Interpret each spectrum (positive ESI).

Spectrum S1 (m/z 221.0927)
strong (>30%): 86.0966 120.0811 [C8H10N+] 158.0602 [C10H8NO+] 175.0869 [C10H11N2O+]
medium (5-30%): 58.0657 [C3H8N+] 70.0661 [C4H8N+] 72.0811 84.0446 [C4H6NO+] 84.0808 [C5H10N+] 110.0715 119.0494 [C8H7O+] 126.0552 [C6H8NO2+] 129.1024 130.0657 [C9H8N+] 138.0553 [C7H8NO2+] 166.0864 [C9H12NO2+] 178.1231 221.0959
ID: Ion formula C11H13N2O3+; adduct and structure open. tR 1.2 min.

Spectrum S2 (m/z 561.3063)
strong (>30%): 70.0654 [C4H8N+] 72.0810 [C4H10N+] 86.0965 [C5H12N+] 120.0809 [C8H10N+]
medium (5-30%): 84.0445 [C4H6NO+] 84.0808 [C5H10N+] 87.0997 104.0528 110.0714 [C5H8N3+] 116.0706 [C5H10NO2+] 129.1025 [C6H13N2O+] 136.0758 [C8H10NO+] 159.0938 191.1180 [C11H15N2O+] 195.0764 [C9H11N2O3+] 215.1390 [C10H19N2O3+] 219.1129 [C12H15N2O2+] 228.1347 [C10H18N3O3+]
ID: C27H41N6O7+; most likely C27H40N6O7 as [M+H]+. No structure assigned. Likely class: Polypeptides. tR 2.5 min.

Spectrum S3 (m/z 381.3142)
strong (>30%): 81.0700 [C6H9+] 109.1012 [C8H13+] 381.3152 [C27H41O+ precursor]
medium (5-30%): 93.0700 [C7H9+] 95.0856 [C7H11+] 105.0698 [C8H9+] 107.0855 [C8H11+] 119.0856 [C9H11+] 121.1014 [C9H13+] 133.1014 [C10H13+] 145.1013 [C11H13+] 147.1167 [C11H15+] 159.1167 [C12H15+] 161.1324 [C12H17+] 171.1206 173.1326 [C13H17+] 213.1641 [C16H21+] 363.3058 [C27H39+]
ID: Ion formula C27H41O+; adduct and structure open. Likely class: Steroids and steroid derivatives. May be an in-source fragment. tR 3.9 min.

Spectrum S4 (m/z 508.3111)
strong (>30%): 111.0442 [C6H7O2+] 129.0548 [C6H9O3+] 147.0654 [C6H11O4+] 183.1019 [C10H15O3+] 201.1124 [C10H17O4+] 273.1692 [C14H25O5+]
medium (5-30%): 55.0547 [C4H7+] 81.0701 [C6H9+] 101.0597 [C5H9O2+] 107.0854 [C8H11+] 109.1025 [C8H13+] 184.1056 202.1161 255.1585 [C14H23O4+] 274.1724 315.1950 333.2058 401.2177
ID: C24H46NO10+; most likely C24H42O10 as [M+NH4]+. No structure assigned. tR 4.3 min.
Structure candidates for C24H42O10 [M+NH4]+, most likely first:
- O=C(CCCCC(=O)OCCCCOC(=O)CCCCC(=O)OCCCCO)OCCCCO (0.26)
- something else (0.74)

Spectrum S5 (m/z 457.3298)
strong (>30%): 81.0700 [C6H9+] 95.0855 [C7H11+] 107.0856 [C8H11+] 109.1013 [C8H13+] 119.0857 [C9H11+] 121.1013 [C9H13+] 133.1014 [C10H13+] 135.1169 [C10H15+] 147.1170 [C11H15+] 149.0963 [C10H13O+] 159.1170 [C12H15+] 161.1326 [C12H17+] 163.1480 [C12H19+] 173.1326 [C13H17+] 175.1483 [C13H19+] 187.1484 [C14H19+] 189.1639 [C14H21+] 423.2386
ID: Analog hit: a known compound | CC(=CCCC(C)C1CCC2(C)C3=CCC4C(C)(C)C(=O)CCC4(C)C3CCC12C)C(=O)O | [M+H]+ | delta +1.9793 | +O -CH2. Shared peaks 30, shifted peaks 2. Formula C29H44O4, [M+H]+. The formula is firmer than the structure. tR 4.5 min.

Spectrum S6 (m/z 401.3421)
strong (>30%): 81.0700 95.0855 [C7H11+] 107.0855 [C8H11+] 109.1012 [C8H13+] 135.1170 [C10H15+] 255.2106 [C19H27+] 383.3312 [C27H43O+] 384.3344 401.3425 [C27H45O2+ precursor]
medium (5-30%): 69.0702 119.0857 [C9H11+] 121.1014 [C9H13+] 133.1013 [C10H13+] 145.1012 [C11H13+] 147.1170 [C11H15+] 159.1168 [C12H15+] 161.1324 [C12H17+] 213.1638 [C16H21+]
ID: Formula C27H48O4, ion [M+H-2H2O]+. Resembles 5beta-Cholestane-3alpha,7alpha,12alpha,26-tetrol (CC(CO)CCCC(C)C1CCC2C3C(O)CC4CC(O)CCC4(C)C3CC(O)C12C) but not peak for peak; possibly an isomer. Class: Steroids and steroid derivatives. tR 4.6 min.

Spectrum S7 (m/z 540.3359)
strong (>30%): 81.0700 [C6H9+] 95.0855 [C7H11+] 107.0856 [C8H11+] 109.1012 [C8H13+] 121.1015 [C9H13+] 126.0220 [C2H8NO3S+] 135.1169 [C10H15+] 145.1012 [C11H13+] 149.0963 [C10H13O+] 159.1166 [C12H15+] 161.1326 [C12H17+] 175.1483 [C13H19+] 201.1642 [C15H21+] 379.2992 [C27H39O+] 504.3140 505.3171
medium (5-30%): 147.1169 [C11H15+] 149.1326 [C11H17+]
ID: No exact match. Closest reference: Taurodeoxycholic acid, CC(CCC(=O)NCCS(=O)(=O)O)C1CCC2C3CCC4CC(O)CCC4(C)C3CC(O)C12C ([M+H-H2O]+ 482.2935), shifted by +58.0419 (+C3H6O). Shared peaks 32, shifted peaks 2. Ion formula C29H50NO6S+. The scaffold is a hypothesis. tR 4.7 min.

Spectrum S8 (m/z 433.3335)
strong (>30%): 81.0700 [C6H9+] 95.0855 [C7H11+] 107.0855 [C8H11+] 109.1013 [C8H13+] 119.0857 [C9H11+] 120.0890 121.1013 [C9H13+] 126.0220 135.0806 [C9H11O+] 135.1171 [C10H15+] 147.1170 [C11H15+] 161.1324 [C12H17+] 165.0910 175.1483 [C13H19+] 357.2789 [C24H37O2+] 415.3219 [C27H43O3+]
medium (5-30%): 93.0699 [C7H9+] 215.1795 [C16H23+]
ID: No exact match. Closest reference: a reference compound, CCOC(=O)CCC(C)C1CCC2C3CCC4CC(O)CCC4(C)C3CC(O)C12C ([M+H-H2O]+ 403.3207), shifted by +30.0106 (+CH2O). (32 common, 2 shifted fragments) That gives C27H45O4+. The scaffold is a hypothesis. tR 5.0 min.

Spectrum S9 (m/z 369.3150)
strong (>30%): 81.0700 [C6H9+] 95.0856 [C7H11+] 107.0856 [C8H11+] 109.1013 [C8H13+] 113.0962 [C7H13O+] 121.1013 [C9H13+] 133.1015 [C10H13+] 135.1170 [C10H15+] 147.1170 [C11H15+] 149.0963 149.1326 [C11H17+] 161.1326 [C12H17+] 215.1795 [C16H23+] 351.3047 [C26H39+]
medium (5-30%): 119.0857 [C9H11+] 175.1482 [C13H19+] 201.1643 [C15H21+] 369.3144 [C26H41O+ precursor]
ID: Level 3: related to the [M+H-H2O]+ ion of 24-oxocholesterol (LMST01010133), CC(C)C(=O)CCC(C)C1CCC2C3CC=C4CC(O)CCC4(C)C3CCC12C, with -CH2 (-14.0157 Da). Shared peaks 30, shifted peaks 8. Ion formula C26H41O+. The link is tentative. tR 5.1 min.

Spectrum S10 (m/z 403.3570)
strong (>30%): 56.0500 69.0702 [C5H9+] 74.0239 81.0700 [C6H9+] 95.0855 [C7H11+] 109.1013 [C8H13+] 121.1013 [C9H13+] 135.1171 [C10H15+] 166.0533 175.1483 [C13H19+] 189.1639 [C14H21+] 203.1797 [C15H23+] 340.2846 385.3467 [C27H45O+] 386.3501
medium (5-30%): 107.0855 [C8H11+] 149.1326 [C11H17+] 215.1795 [C16H23+]
ID: Ion formula C27H47O2+; adduct and structure open. tR 5.4 min.
Structure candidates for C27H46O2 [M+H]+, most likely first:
- 26-hydroxycholesterol, CC(CO)CCCC(C)C1CCC2C3CC=C4CC(O)CCC4(C)C3CCC12C (0.32)
- cholest-5-ene-3beta,24-diol, CC(C)C(O)CCC(C)C1CCC2C3CC=C4CC(O)CCC4(C)C3CCC12C (0.08)
- 25-Hydroxycholesterol, CC(CCCC(C)(C)O)C1CCC2C3CC=C4CC(O)CCC4(C)C3CCC12C (0.07)
- CCCC(O)C(C)C1CCC2C3CC=C4CC(O)(CC)CCC4(C)C3CCC12C (0.07)
- CC(CCC(C)(C)O)C1CCC2C3CC=C4CC(C)(O)CCC4(C)C3CCC12C (0.06)
- something else (0.40)

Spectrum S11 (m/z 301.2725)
strong (>30%): 57.0704 [C4H9+] 69.0702 [C5H9+] 71.0858 [C5H11+] 81.0701 [C6H9+] 83.0857 [C6H11+] 85.1013 [C6H13+] 95.0856 [C7H11+] 97.1013 [C7H13+] 107.0856 [C8H11+] 109.1013 [C8H13+] 121.1014 [C9H13+] 123.1170 [C9H15+] 133.1015 [C10H13+] 135.1171 [C10H15+] 149.1328 [C11H17+] 173.1328 247.2420 [C18H31+] 265.2525 [C18H33O+]
ID: C18H37O3+; most likely C18H36O3 as [M+H]+. No structure assigned. Likely class: Fatty Acyls. tR 5.5 min.
Structure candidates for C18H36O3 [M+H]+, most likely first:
- 7-hydroxyoctadecanoic acid, CCCCCCCCCCCC(O)CCCCCC(=O)O (0.12)
- 10(S)-Hydroxyoctadecanoic acid, CCCCCCCCC(O)CCCCCCCCC(=O)O (0.11)
- 9-hydroxy-octadecanoate, CCCCCCCCCC(O)CCCCCCCC(=O)O (0.08)
- 11-Hydroxystearic acid, CCCCCCCC(O)CCCCCCCCCC(=O)O (0.05)
- something else (0.64)

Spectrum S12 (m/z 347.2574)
strong (>30%): 67.0546 [C5H7+] 69.0701 [C5H9+] 79.0545 [C6H7+] 81.0701 [C6H9+] 91.0543 [C7H7+] 93.0700 [C7H9+] 95.0855 [C7H11+] 105.0711 [C8H9+] 107.0856 [C8H11+] 109.1025 117.0700 [C9H9+] 119.0870 121.1027 131.0858 [C10H11+] 133.1014 [C10H13+] 135.1170 [C10H15+] 145.1013 [C11H13+] 179.1432 [C12H19O+]
ID: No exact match. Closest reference: FA 20:4;O ([M+H-H2O]+ 303.2319), shifted by +44.0262 (+C2H4O). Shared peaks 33, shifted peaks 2. Ion formula C22H35O3+. The link is tentative. tR 5.5 min.

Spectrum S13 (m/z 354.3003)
strong (>30%): 86.0965 [C5H12N+] 90.0550 [C3H8NO2+]
medium (5-30%): 69.0702 [C5H9+] 81.0700 [C6H9+] 83.0856 [C6H11+] 95.0855 [C7H11+] 97.1012 [C7H13+] 109.1013 [C8H13+] 121.1013 [C9H13+] 132.1021 [C6H14NO2+]
weak (<5%): 57.0704 67.0545 71.0858 91.0582 93.0698 111.1169 135.1169 [C10H15+] 338.3416
ID: C21H40NO3+; most likely C21H39NO3 as [M+H]+. No structure assigned. Likely class: Carboxylic acids and derivatives. tR 5.7 min.

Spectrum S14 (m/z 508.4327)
strong (>30%): 127.0755 [C7H11O2+] 139.0756 [C8H11O2+] 445.3687 [C29H49O3+] 463.3784 [C29H51O4+] 464.3827
medium (5-30%): 57.0704 [C4H9+] 69.0708 [C5H9+] 71.0858 [C5H11+] 81.0707 [C6H9+] 83.0865 [C6H11+] 85.1013 [C6H13+] 109.0661 [C7H9O+] 177.0920 [C11H13O2+] 319.3043 347.3310 [C24H43O+] 417.3733 [C28H49O2+] 446.3717 465.3933 [C29H53O4+]
ID: Ion formula C31H58NO4+; adduct and structure open. tR 6.1 min.

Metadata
Source: Mus musculus
Instrument: Q-Exactive
Study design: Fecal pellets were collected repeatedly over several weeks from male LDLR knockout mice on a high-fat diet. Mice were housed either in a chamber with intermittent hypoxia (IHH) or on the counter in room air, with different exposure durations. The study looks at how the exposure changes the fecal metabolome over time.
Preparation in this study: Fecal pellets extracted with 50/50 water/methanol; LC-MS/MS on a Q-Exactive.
Cage: 4
Latitude and longitude as deposited: 32.84 N, 117.26 W
Medium: high-fat diet
Treatment: room air control
Setting: On counter
Extract: 50/50 water/methanol
Time: collection 2
Material: feces
Dose: 8 weeks
Genotype: LDLR knockout
Title: Mouse Fecal Metabolites
